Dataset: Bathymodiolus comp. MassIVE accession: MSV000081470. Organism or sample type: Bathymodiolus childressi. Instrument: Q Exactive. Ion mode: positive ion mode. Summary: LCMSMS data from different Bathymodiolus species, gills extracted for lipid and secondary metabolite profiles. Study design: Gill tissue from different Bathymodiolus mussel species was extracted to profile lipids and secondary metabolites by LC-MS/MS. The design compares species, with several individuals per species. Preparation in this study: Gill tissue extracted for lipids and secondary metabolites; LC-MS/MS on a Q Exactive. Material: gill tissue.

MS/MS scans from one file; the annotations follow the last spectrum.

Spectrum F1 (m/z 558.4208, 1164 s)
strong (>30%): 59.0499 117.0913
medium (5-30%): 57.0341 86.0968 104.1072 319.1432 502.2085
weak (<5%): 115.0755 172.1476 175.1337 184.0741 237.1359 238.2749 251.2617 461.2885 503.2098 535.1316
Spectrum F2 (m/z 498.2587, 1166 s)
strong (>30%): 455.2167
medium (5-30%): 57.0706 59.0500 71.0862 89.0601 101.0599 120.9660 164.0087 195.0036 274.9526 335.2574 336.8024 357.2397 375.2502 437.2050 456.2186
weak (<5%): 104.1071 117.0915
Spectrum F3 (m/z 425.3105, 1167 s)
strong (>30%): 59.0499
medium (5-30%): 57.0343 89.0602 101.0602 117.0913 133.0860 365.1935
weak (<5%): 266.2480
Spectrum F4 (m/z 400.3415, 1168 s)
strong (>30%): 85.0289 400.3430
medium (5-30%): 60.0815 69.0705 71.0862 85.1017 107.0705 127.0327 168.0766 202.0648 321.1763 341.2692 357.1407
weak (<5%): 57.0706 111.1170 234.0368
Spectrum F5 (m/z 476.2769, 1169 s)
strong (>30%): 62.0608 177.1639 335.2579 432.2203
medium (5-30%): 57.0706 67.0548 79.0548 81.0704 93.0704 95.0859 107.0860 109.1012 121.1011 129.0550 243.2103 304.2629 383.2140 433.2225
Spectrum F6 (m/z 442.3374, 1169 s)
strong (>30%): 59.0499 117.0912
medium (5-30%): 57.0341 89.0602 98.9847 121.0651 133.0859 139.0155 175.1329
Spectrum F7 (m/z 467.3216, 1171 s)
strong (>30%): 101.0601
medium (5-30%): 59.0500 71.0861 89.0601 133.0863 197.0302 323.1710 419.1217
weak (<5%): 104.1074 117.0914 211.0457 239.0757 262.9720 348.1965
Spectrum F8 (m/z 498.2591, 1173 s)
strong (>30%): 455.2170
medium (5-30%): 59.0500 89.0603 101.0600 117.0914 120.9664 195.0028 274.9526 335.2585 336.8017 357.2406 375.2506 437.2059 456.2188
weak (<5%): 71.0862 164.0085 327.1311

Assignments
F1 (558.4208): [M+NH4]+ of C27H56O10: PPG (9), CC(O)COC(C)COC(C)COC(C)COC(C)COC(C)COC(C)COC(C)COC(C)CO, or an isomer much like it. Likely class: Organooxygen compounds.
Annotated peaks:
- m/z 57.0341 C3H5O+
- m/z 59.0499 C3H7O+
- m/z 115.0755 C6H11O2+
- m/z 117.0913 C6H13O2+
- m/z 175.1337 C9H19O3+
Possible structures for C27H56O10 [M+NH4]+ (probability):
- 44% PPG (9), CC(O)COC(C)COC(C)COC(C)COC(C)COC(C)COC(C)COC(C)COC(C)CO
- 56% not listed
F2 (498.2587): [M+Na]+ of LPE 18:3, C23H42NO7P.
Annotated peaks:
- m/z 57.0706 C4H9+
- m/z 59.0500 C3H7O+
- m/z 71.0862 C5H11+
- m/z 89.0601 C4H9O2+
- m/z 101.0599 C5H9O2+
- m/z 117.0915 C6H13O2+
- m/z 164.0087 C2H8NNaO4P+
- m/z 195.0036 C3H9NaO6P+
- m/z 335.2574 C19H36NaO3+
- m/z 357.2397 C21H34NaO3+
- m/z 455.2167 C21H37NaO7P+ (loss of C2H5N)
F3 (425.3105): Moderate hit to PPG (7), CC(O)COC(C)COC(C)COC(C)COC(C)COC(C)COC(C)CO; C21H44O8 as [M+H]+. The formula is firmer than the structure.
Annotated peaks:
- m/z 57.0343 C3H5O+
- m/z 59.0499 C3H7O+
- m/z 89.0602 C4H9O2+
- m/z 117.0913 C6H13O2+
F4 (400.3415): acylcarnitine; CAR 16:0; C23H45NO4; [M+H]+. The spectrum gives chain length, not branching or attachment site.
Annotated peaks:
- m/z 57.0706 C4H9+
- m/z 60.0815 C3H10N+
- m/z 69.0705 C5H9+
- m/z 71.0862 C5H11+
- m/z 85.0289 C4H5O2+
- m/z 85.1017 C6H13+
- m/z 107.0705 C4H11O3+
- m/z 111.1170 C8H15+
- m/z 341.2692 C20H37O4+ (loss of C3H9N)
- m/z 400.3430 C23H46NO4+ precursor
F5 (476.2769): lysophosphatidylethanolamine; LPE 18:3; C23H42NO7P; [M+H]+.
Annotated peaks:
- m/z 57.0706 C4H9+
- m/z 62.0608 C2H8NO+
- m/z 67.0548 C5H7+
- m/z 79.0548 C6H7+
- m/z 81.0704 C6H9+
- m/z 93.0704 C7H9+
- m/z 95.0859 C7H11+
- m/z 107.0860 C8H11+
- m/z 109.1012 C8H13+
- m/z 121.1011 C9H13+
- m/z 129.0550 C6H9O3+
- m/z 177.1639 C13H21+
- m/z 335.2579 C21H35O3+
F6 (442.3374): [M+NH4]+ of C21H44O8: PPG (7), CC(O)COC(C)COC(C)COC(C)COC(C)COC(C)COC(C)CO, or an isomer much like it.
Annotated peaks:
- m/z 57.0341 C3H5O+
- m/z 59.0499 C3H7O+
- m/z 89.0602 C4H9O2+
- m/z 117.0912 C6H13O2+
- m/z 121.0651 C8H9O+
- m/z 133.0859 C6H13O3+
- m/z 175.1329 C9H19O3+
Possible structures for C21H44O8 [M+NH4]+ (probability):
- 34% PPG (7), CC(O)COC(C)COC(C)COC(C)COC(C)COC(C)COC(C)CO
- 6% CC(O)COCC(C)OCC(C)OCC(C)OCC(C)OCC(C)OCC(C)O
- 60% not listed
F7 (467.3216): Likely formula C23H46O9 ([M+H]+, ion C23H47O9+).
Annotated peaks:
- m/z 59.0500 C3H7O+
- m/z 71.0861 C5H11+
- m/z 89.0601 C4H9O2+
- m/z 101.0601 C5H9O2+
- m/z 117.0914 C6H13O2+
- m/z 133.0863 C6H13O3+
- m/z 197.0302 C5H9O8+
- m/z 323.1710 C14H27O8+
Possible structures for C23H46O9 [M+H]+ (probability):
- 10% CC(=O)OC(C)COC(C)COC(C)COC(C)COC(C)COC(C)COC(C)CO (in silico)
- 4% CC(=O)OCC(C)OCC(C)OCC(C)OCC(C)OCC(C)OCC(C)OCC(C)O (in silico)
- 86% not listed
F8 (498.2591): [M+Na]+ of LPE 18:3, C23H42NO7P.
Annotated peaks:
- m/z 59.0500 C3H7O+
- m/z 71.0862 C5H11+
- m/z 89.0603 C4H9O2+
- m/z 101.0600 C5H9O2+
- m/z 117.0914 C6H13O2+
- m/z 164.0085 C2H8NNaO4P+
- m/z 195.0028 C3H9NaO6P+
- m/z 335.2585 C21H35O3+
- m/z 357.2406 C21H34NaO3+
- m/z 375.2506 C21H36NaO4+
- m/z 437.2059 C21H35NaO6P+ (loss of C2H7NO)
- m/z 455.2170 C21H37NaO7P+ (loss of C2H5N)
